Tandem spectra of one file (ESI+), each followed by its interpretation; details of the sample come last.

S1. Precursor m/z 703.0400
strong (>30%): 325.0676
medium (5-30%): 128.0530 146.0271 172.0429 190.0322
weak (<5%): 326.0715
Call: Unassigned. Retention 227 s.

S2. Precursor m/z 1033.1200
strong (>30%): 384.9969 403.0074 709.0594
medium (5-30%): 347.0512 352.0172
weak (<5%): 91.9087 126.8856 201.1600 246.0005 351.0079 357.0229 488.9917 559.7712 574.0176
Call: Unassigned. Retention 228 s.

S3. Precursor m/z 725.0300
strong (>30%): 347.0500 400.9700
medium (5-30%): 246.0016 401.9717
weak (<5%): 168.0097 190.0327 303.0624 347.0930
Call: Not annotated. Retention 227 s.

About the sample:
The study covers: Pseudomonas, Bacillus
MS platform: Q Exactive
Medium: LB
Time: 96 hours
Study: Pseud Bac timecourse
